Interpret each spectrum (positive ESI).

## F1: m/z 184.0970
184.097 = 100 = C9H14NO3+ (precursor)
139.075 = 37 = C8H11O2+
125.060 = 26 = C7H9O2+
167.070 = 22 = C9H11O3+
166.086 = 10 = C9H12NO2+
157.086 = 5 = C8H13O3+
72.081 = 4 = C4H10N+
97.065 = 3 = C6H9O+
142.086 = 3 = C7H12NO2+
121.065 = 3 = C8H9O+
100.076 = 3 = C5H10NO+
111.081 = 2 = C7H11O+
142.050 = 2 = C6H8NO3+
124.076 = 2 = C7H10NO+
140.079 = 2
83.049 = 2 = C5H7O+
123.044 = 2 = C7H7O2+
165.091 = 1
168.074 = 1
111.044 = 1
166.123 = 1
93.070 = 1
149.060 = 1
107.049 = 1
125.024 = 1
126.063 = 1
81.070 = 1
114.092 = 1
C9H14NO3+; most likely C9H13NO3 as [M+H]+. No structure assigned. Confidence 0.92. Retention time: 225 s.
Candidates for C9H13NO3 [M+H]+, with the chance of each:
  3-Aipta, CC(=O)C1=C(O)C(C(C)C)NC1=O (15%)
  none of these (85%)

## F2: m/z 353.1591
161.096 = 100 = C11H13O+
317.138 = 93 = C18H21O5+
177.128 = 67 = C12H17O+
179.107 = 64 = C11H15O2+
205.086 = 56 = C12H13O3+
271.133 = 51 = C17H19O3+
191.070 = 48 = C11H11O3+
175.112 = 45 = C12H15O+
289.144 = 45 = C17H21O4+
299.128 = 44 = C18H19O4+
85.028 = 41 = C4H5O2+
335.148 = 40 = C18H23O6+
119.086 = 39 = C9H11+
221.117 = 37 = C13H17O3+
133.101 = 35 = C10H13+
203.107 = 34 = C13H15O2+
187.076 = 32 = C12H11O2+
253.122 = 30 = C17H17O2+
257.117 = 30 = C16H17O3+
301.084 = 30
159.081 = 30 = C11H11O+
265.107 = 27 = C14H17O5+
99.044 = 25 = C5H7O2+
307.154 = 25 = C17H23O5+
141.018 = 23 = C6H5O4+
281.117 = 21 = C18H17O3+
229.122 = 21 = C15H17O2+
199.112 = 20 = C14H15O+
C18H25O7+; most likely C18H24O7 as [M+H]+. No structure assigned. Confidence 0.80. Retention time: 225 s.

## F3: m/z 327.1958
327.196 = 100 = C21H27O3+ (precursor)
187.148 = 30 = C14H19+
145.101 = 30 = C11H13+
271.133 = 28 = C17H19O3+
309.185 = 20 = C21H25O2+
95.049 = 17 = C6H7O+
123.044 = 16 = C7H7O2+
253.122 = 13 = C17H17O2+
185.133 = 12 = C14H17+
225.127 = 12 = C16H17O+
141.055 = 10 = C7H9O3+
107.086 = 9 = C8H11+
159.117 = 8 = C12H15+
281.190 = 8 = C20H25O+
207.117 = 8 = C16H15+
131.086 = 7 = C10H11+
211.112 = 7 = C15H15O+
291.174 = 7 = C21H23O+
157.101 = 7 = C12H13+
81.070 = 7 = C6H9+
199.148 = 6 = C15H19+
235.113 = 6
119.086 = 6 = C9H11+
267.138 = 6 = C18H19O2+
58.065 = 6
183.117 = 6 = C14H15+
171.117 = 6 = C13H15+
197.132 = 5 = C15H17+
Composition C21H27O3+; not identified further. Confidence 1.00. Retention time: 219 s.

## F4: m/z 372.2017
319.154 = 100 = C18H23O5+
193.047 = 70
337.165 = 55 = C18H25O6+
203.105 = 46
179.107 = 43 = C11H15O2+
161.096 = 42 = C11H13O+
301.144 = 42 = C18H21O4+
177.128 = 34 = C12H17O+
129.055 = 27 = C6H9O3+
147.065 = 26 = C6H11O4+
175.112 = 21 = C12H15O+
283.133 = 20 = C18H19O3+
255.138 = 18 = C17H19O2+
99.044 = 16 = C5H7O2+
119.086 = 16 = C9H11+
111.044 = 16 = C6H7O2+
101.060 = 16 = C5H9O2+
221.117 = 15 = C13H17O3+
133.101 = 13 = C10H13+
241.123 = 13 = C16H17O2+
320.157 = 12
193.122 = 11 = C12H17O2+
87.044 = 11 = C4H7O2+
273.149 = 11 = C17H21O3+
259.133 = 10 = C16H19O3+
95.086 = 10 = C7H11+
157.101 = 9 = C12H13+
85.028 = 8 = C4H5O2+
C18H30NO7+; most likely C18H26O7 as [M+NH4]+. No structure assigned. Confidence 0.96. Retention time: 227 s.

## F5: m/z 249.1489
231.138 = 100 = C15H19O2+
213.128 = 89 = C15H17O+
249.148 = 71 = C15H21O3+ (precursor)
197.065 = 25
206.070 = 25
85.066 = 23
109.103 = 22
185.133 = 18 = C14H17+
203.143 = 18 = C14H19O+
141.055 = 17 = C7H9O3+
188.059 = 16
95.051 = 14
171.117 = 14 = C13H15+
123.044 = 14 = C7H7O2+
140.034 = 10
189.128 = 10 = C13H17O+
123.081 = 10 = C8H11O+
145.101 = 9 = C11H13+
147.080 = 9 = C10H11O+
67.056 = 8
133.101 = 8 = C10H13+
81.071 = 8
135.081 = 7 = C9H11O+
119.087 = 7
157.101 = 7 = C12H13+
121.101 = 7 = C9H13+
107.087 = 7
175.076 = 7 = C11H11O2+
Composition C15H21O3+; not identified further. Confidence 1.00. Retention time: 218 s.

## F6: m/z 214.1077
172.097 = 100 = C8H14NO3+
196.097 = 42 = C10H14NO3+
214.108 = 35 = C10H16NO4+ (precursor)
140.034 = 25 = C6H6NO3+
112.076 = 11 = C6H10NO+
128.034 = 9 = C5H6NO3+
57.070 = 9 = C4H9+
86.096 = 7 = C5H12N+
69.070 = 7 = C5H9+
85.065 = 7 = C5H9O+
142.050 = 6 = C6H8NO3+
154.086 = 5 = C8H12NO2+
173.100 = 5
116.071 = 4 = C5H10NO2+
153.091 = 3
81.070 = 3
179.071 = 3
197.100 = 3
171.116 = 3
95.086 = 2
154.050 = 2
102.019 = 2
129.091 = 2
168.102 = 2
111.080 = 2
171.081 = 2
151.075 = 2
157.101 = 2
C10H16NO4+; most likely C10H15NO4 as [M+H]+. No structure assigned. Confidence 0.95. Retention time: 223 s.

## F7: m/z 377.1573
377.157 = 100 = C18H26NaO7+ (precursor)
359.147 = 46 = C18H24NaO6+
341.137 = 10
360.150 = 5
359.184 = 3
341.176 = 3
203.107 = 2 = C13H15O2+
161.021 = 2
330.207 = 2
219.138 = 2
183.027 = 2
261.112 = 1
323.164 = 1
201.128 = 1
145.101 = 1
275.126 = 1
287.126 = 1
221.094 = 1
342.139 = 1
109.103 = 1
313.181 = 1
203.084 = 1
295.169 = 1
331.152 = 1
217.121 = 1
173.096 = 1
119.087 = 1
107.087 = 1
C18H26NaO7+; most likely C18H26O7 as [M+Na]+. No structure assigned. Confidence 0.96. Retention time: 218 s.

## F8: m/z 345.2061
345.206 = 100 = C21H29O4+ (precursor)
327.195 = 65 = C21H27O3+
187.148 = 45 = C14H19+
145.101 = 42 = C11H13+
213.128 = 32 = C15H17O+
109.101 = 27 = C8H13+
309.185 = 26 = C21H25O2+
123.044 = 22 = C7H7O2+
219.102 = 21 = C13H15O3+
95.049 = 19 = C6H7O+
107.086 = 17 = C8H11+
185.133 = 17 = C14H17+
147.117 = 15 = C11H15+
287.164 = 15 = C18H23O3+
271.133 = 15 = C17H19O3+
159.117 = 15 = C12H15+
141.055 = 14 = C7H9O3+
163.112 = 14 = C11H15O+
81.070 = 13 = C6H9+
86.096 = 13
205.159 = 12 = C14H21O+
211.112 = 12 = C15H15O+
157.101 = 12 = C12H13+
225.128 = 12 = C16H17O+
201.164 = 11 = C15H21+
125.096 = 11 = C8H13O+
281.190 = 10 = C20H25O+
229.159 = 10 = C16H21O+
The ion is best explained as C21H29O4+. Retention time: 226 s.

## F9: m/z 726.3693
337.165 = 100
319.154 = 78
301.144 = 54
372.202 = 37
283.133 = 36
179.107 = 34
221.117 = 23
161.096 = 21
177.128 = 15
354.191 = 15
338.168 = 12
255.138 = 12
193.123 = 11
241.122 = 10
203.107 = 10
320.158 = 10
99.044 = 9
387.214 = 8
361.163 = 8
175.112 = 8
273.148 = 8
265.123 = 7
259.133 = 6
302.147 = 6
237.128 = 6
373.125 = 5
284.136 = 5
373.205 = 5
Not annotated. Retention time: 220 s.

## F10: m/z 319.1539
319.153 = 100 = C18H23O5+ (precursor)
161.096 = 90 = C11H13O+
301.143 = 39 = C18H21O4+
283.133 = 31 = C18H19O3+
255.138 = 26 = C17H19O2+
301.087 = 22
241.122 = 21 = C16H17O2+
87.044 = 20 = C4H7O2+
179.107 = 18 = C11H15O2+
237.128 = 14 = C17H17O+
175.112 = 14 = C12H15O+
119.086 = 13 = C9H11+
133.101 = 12 = C10H13+
265.123 = 11 = C18H17O2+
177.128 = 11 = C12H17O+
259.133 = 10 = C16H19O3+
273.149 = 10 = C17H21O3+
143.086 = 9 = C11H11+
213.127 = 8 = C15H17O+
223.112 = 8 = C16H15O+
99.044 = 8 = C5H7O2+
115.039 = 7 = C5H7O3+
195.117 = 7 = C15H15+
139.039 = 7 = C7H7O3+
203.107 = 7 = C13H15O2+
159.117 = 6 = C12H15+
162.100 = 6
145.101 = 5 = C11H13+
Composition C18H23O5+; not identified further. Confidence 1.00. Retention time: 218 s.

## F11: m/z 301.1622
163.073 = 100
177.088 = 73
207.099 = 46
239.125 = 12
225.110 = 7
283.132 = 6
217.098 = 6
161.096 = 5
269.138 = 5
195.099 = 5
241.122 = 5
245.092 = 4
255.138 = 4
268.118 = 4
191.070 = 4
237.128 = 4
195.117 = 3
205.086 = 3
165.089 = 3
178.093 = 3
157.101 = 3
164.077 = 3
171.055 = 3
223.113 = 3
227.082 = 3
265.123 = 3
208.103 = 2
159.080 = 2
No confident match or formula. Retention time: 229 s.

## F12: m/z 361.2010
221.154 = 100 = C14H21O2+
325.180 = 75 = C21H25O3+
361.202 = 74 = C21H29O5+ (precursor)
343.191 = 68 = C21H27O4+
203.143 = 59 = C14H19O+
119.086 = 41 = C9H11+
307.169 = 35 = C21H23O2+
123.044 = 35 = C7H7O2+
147.117 = 34 = C11H15+
343.151 = 34
133.101 = 29 = C10H13+
95.049 = 28 = C6H7O+
107.086 = 24 = C8H11+
297.185 = 23 = C20H25O2+
141.055 = 23 = C7H9O3+
279.174 = 21 = C20H23O+
145.101 = 20 = C11H13+
185.133 = 20 = C14H17+
175.148 = 20 = C13H19+
157.101 = 12 = C12H13+
201.128 = 12 = C14H17O+
241.123 = 12 = C16H17O2+
215.143 = 11 = C15H19O+
159.117 = 11 = C12H15+
81.070 = 11 = C6H9+
326.183 = 11
95.086 = 10 = C7H11+
344.194 = 10
Composition C21H29O5+; not identified further. Confidence 1.00. Retention time: 217 s.

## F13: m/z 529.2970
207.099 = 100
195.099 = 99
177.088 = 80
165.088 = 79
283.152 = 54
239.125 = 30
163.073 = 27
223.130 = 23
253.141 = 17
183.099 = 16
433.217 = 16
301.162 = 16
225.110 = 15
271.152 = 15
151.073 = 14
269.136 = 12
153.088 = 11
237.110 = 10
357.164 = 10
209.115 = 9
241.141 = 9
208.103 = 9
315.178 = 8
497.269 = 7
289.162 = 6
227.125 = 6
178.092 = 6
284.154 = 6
Unassigned. Retention time: 228 s.

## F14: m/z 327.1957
327.195 = 100 = C21H27O3+ (precursor)
145.101 = 27 = C11H13+
187.148 = 26 = C14H19+
309.184 = 24 = C21H25O2+
271.133 = 16 = C17H19O3+
123.044 = 13 = C7H7O2+
95.049 = 13 = C6H7O+
185.133 = 10 = C14H17+
253.122 = 9 = C17H17O2+
291.172 = 9
225.128 = 9 = C16H17O+
159.117 = 9 = C12H15+
141.055 = 8 = C7H9O3+
81.070 = 8 = C6H9+
107.086 = 8 = C8H11+
281.190 = 8 = C20H25O+
267.138 = 7 = C18H19O2+
157.101 = 7 = C12H13+
95.086 = 7 = C7H11+
131.086 = 7 = C10H11+
181.104 = 6
211.112 = 6 = C15H15O+
199.148 = 6 = C15H19+
183.117 = 6 = C14H15+
207.117 = 5 = C16H15+
241.123 = 5 = C16H17O2+
235.112 = 5
173.132 = 5 = C13H17+
Composition C21H27O3+; not identified further. Confidence 1.00. Retention time: 230 s.

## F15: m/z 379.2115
343.190 = 100 = C21H27O4+
361.201 = 82 = C21H29O5+
325.180 = 61 = C21H25O3+
203.143 = 49 = C14H19O+
123.044 = 46 = C7H7O2+
221.154 = 42 = C14H21O2+
109.101 = 38 = C8H13+
119.086 = 35 = C9H11+
379.212 = 30 = C21H31O6+ (precursor)
145.101 = 29 = C11H13+
95.049 = 29 = C6H7O+
107.086 = 29 = C8H11+
297.185 = 28 = C20H25O2+
81.070 = 27 = C6H9+
147.117 = 26 = C11H15+
133.101 = 25 = C10H13+
307.169 = 25 = C21H23O2+
141.055 = 24 = C7H9O3+
95.086 = 22 = C7H11+
99.081 = 21 = C6H11O+
315.195 = 20 = C20H27O3+
185.133 = 20 = C14H17+
187.148 = 20 = C14H19+
201.091 = 17 = C13H13O2+
121.101 = 17 = C9H13+
231.138 = 17 = C15H19O2+
159.117 = 17 = C12H15+
279.175 = 17 = C20H23O+
Composition C21H31O6+; not identified further. Confidence 1.00. Retention time: 224 s.

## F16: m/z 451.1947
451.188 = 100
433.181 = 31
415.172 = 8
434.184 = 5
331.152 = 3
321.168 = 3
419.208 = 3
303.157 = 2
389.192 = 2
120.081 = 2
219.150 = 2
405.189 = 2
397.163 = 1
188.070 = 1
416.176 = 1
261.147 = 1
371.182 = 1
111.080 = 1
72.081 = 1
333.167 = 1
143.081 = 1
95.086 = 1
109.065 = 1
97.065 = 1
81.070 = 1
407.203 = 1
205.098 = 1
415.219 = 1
Unassigned. Retention time: 221 s.

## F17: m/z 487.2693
487.269 = 100 = C28H39O7+ (precursor)
295.133 = 85 = C19H19O3+
469.262 = 75
333.076 = 62
111.081 = 49 = C7H11O+
323.164 = 47 = C21H23O3+
339.159 = 42 = C21H23O4+
97.065 = 42 = C6H9O+
451.250 = 35
321.148 = 34
279.138 = 34 = C19H19O2+
137.060 = 33 = C8H9O2+
269.117 = 32 = C17H17O3+
109.065 = 31 = C7H9O+
71.049 = 31 = C4H7O+
83.086 = 28 = C6H11+
81.070 = 27 = C6H9+
315.065 = 27
305.154 = 26
95.086 = 26 = C7H11+
335.164 = 24
433.240 = 23
198.113 = 22
121.101 = 22 = C9H13+
293.154 = 22 = C20H21O2+
189.091 = 21 = C12H13O2+
253.122 = 21 = C17H17O2+
265.122 = 21 = C18H17O2+
Composition C28H39O7+; not identified further. Confidence 0.96. Retention time: 229 s.

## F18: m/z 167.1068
139.112 = 100 = C9H15O+
107.086 = 94 = C8H11+
167.107 = 51 = C10H15O2+ (precursor)
69.070 = 47 = C5H9+
121.101 = 44 = C9H13+
149.096 = 41 = C10H13O+
84.960 = 35
93.070 = 30 = C7H9+
97.101 = 23 = C7H13+
120.081 = 19
79.054 = 16 = C6H7+
149.060 = 15
81.070 = 14 = C6H9+
95.086 = 13 = C7H11+
105.070 = 12 = C8H9+
55.055 = 10 = C4H7+
125.060 = 10 = C7H9O2+
102.970 = 10
97.065 = 9 = C6H9O+
85.028 = 8 = C4H5O2+
140.115 = 8
121.065 = 7 = C8H9O+
120.981 = 7
131.086 = 6 = C10H11+
111.044 = 6 = C6H7O2+
125.096 = 6 = C8H13O+
55.018 = 6 = C3H3O+
83.049 = 6 = C5H7O+
Formula only (level 4): ion C10H15O2+; adduct uncertain. Retention time: 228 s.

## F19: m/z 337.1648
229.122 = 100 = C15H17O2+
319.154 = 88 = C18H23O5+
337.164 = 87 = C18H25O6+ (precursor)
161.096 = 81 = C11H13O+
301.143 = 75 = C18H21O4+
179.107 = 59 = C11H15O2+
177.127 = 48 = C12H17O+
255.138 = 43 = C17H19O2+
211.112 = 42 = C15H15O+
283.133 = 42 = C18H19O3+
119.086 = 35 = C9H11+
247.133 = 34 = C15H19O3+
141.055 = 34 = C7H9O3+
175.112 = 34 = C12H15O+
273.149 = 30 = C17H21O3+
133.101 = 27 = C10H13+
241.122 = 27 = C16H17O2+
99.044 = 26 = C5H7O2+
123.044 = 26 = C7H7O2+
87.044 = 26 = C4H7O2+
161.060 = 25 = C10H9O2+
203.107 = 23 = C13H15O2+
177.091 = 22 = C11H13O2+
205.086 = 21 = C12H13O3+
199.112 = 20 = C14H15O+
169.050 = 19 = C8H9O4+
93.070 = 16 = C7H9+
237.128 = 16 = C17H17O+
Composition C18H25O6+; not identified further. Confidence 1.00. Retention time: 227 s.

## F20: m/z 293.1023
257.081 = 100 = C15H13O4+
275.092 = 33 = C15H15O5+
229.086 = 17 = C14H13O3+
258.084 = 8
239.070 = 7 = C15H11O3+
201.091 = 7 = C13H13O2+
213.091 = 6 = C14H13O2+
211.075 = 4 = C14H11O2+
276.095 = 3
197.060 = 3
198.067 = 3
231.101 = 3 = C14H15O3+
293.102 = 2 = C15H17O6+ (precursor)
215.070 = 2
261.039 = 2
233.081 = 2
225.055 = 2
243.065 = 2
275.201 = 2
275.126 = 2
230.089 = 1
242.057 = 1
169.065 = 1
95.086 = 1
249.076 = 1
121.065 = 1
229.119 = 1
247.132 = 1
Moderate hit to Altenuene, COc1cc(O)c2c(c1)C1=CC(O)C(O)CC1(C)OC2=O; C15H16O6 as [M+H]+. The formula is firmer than the structure. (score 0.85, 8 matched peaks). Retention time: 230 s.

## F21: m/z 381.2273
99.081 = 100 = C6H11O+
345.206 = 87 = C21H29O4+
363.217 = 73 = C21H31O5+
81.070 = 63 = C6H9+
187.148 = 56 = C14H19+
327.195 = 56 = C21H27O3+
109.101 = 51 = C8H13+
145.101 = 50 = C11H13+
121.101 = 44 = C9H13+
205.159 = 37 = C14H21O+
107.086 = 31 = C8H11+
229.123 = 30
159.117 = 29 = C12H15+
119.086 = 28 = C9H11+
133.101 = 28 = C10H13+
125.096 = 27 = C8H13O+
147.117 = 27 = C11H15+
95.086 = 26 = C7H11+
247.132 = 25 = C15H19O3+
149.096 = 24 = C10H13O+
309.185 = 24 = C21H25O2+
123.044 = 23 = C7H7O2+
85.065 = 23 = C5H9O+
381.228 = 21 = C21H33O6+ (precursor)
87.044 = 21 = C4H7O2+
189.091 = 21 = C12H13O2+
213.128 = 21
219.101 = 20 = C13H15O3+
Composition C21H33O6+; not identified further. Confidence 0.99. Retention time: 222 s.

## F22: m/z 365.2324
249.149 = 100 = C15H21O3+
231.138 = 61 = C15H19O2+
329.211 = 60 = C21H29O3+
109.101 = 46 = C8H13+
347.222 = 46 = C21H31O4+
123.044 = 44 = C7H7O2+
221.117 = 42 = C13H17O3+
141.055 = 36 = C7H9O3+
213.128 = 35
365.232 = 32 = C21H33O5+ (precursor)
189.164 = 31 = C14H21+
99.081 = 31 = C6H11O+
81.070 = 29 = C6H9+
311.201 = 24 = C21H27O2+
121.101 = 22 = C9H13+
119.086 = 22 = C9H11+
95.049 = 20 = C6H7O+
133.101 = 15 = C10H13+
203.107 = 15 = C13H15O2+
147.117 = 15 = C11H15+
107.086 = 14 = C8H11+
125.096 = 13 = C8H13O+
187.148 = 13 = C14H19+
207.174 = 12 = C14H23O+
95.086 = 12 = C7H11+
145.101 = 12 = C11H13+
171.117 = 11 = C13H15+
250.152 = 10
Composition C21H33O5+; not identified further. Class: Prenol lipids. Confidence 1.00. Retention time: 228 s.

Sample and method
Organism or sample type: Alternaria
Instrument: Q Exactive
Preparation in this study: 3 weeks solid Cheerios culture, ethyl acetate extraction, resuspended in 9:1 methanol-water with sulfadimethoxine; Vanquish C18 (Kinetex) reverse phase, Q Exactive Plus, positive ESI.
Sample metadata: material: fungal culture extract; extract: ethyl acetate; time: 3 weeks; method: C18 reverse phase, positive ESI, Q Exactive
Dataset: Chemical and Genetic Fungal Diversity
MassIVE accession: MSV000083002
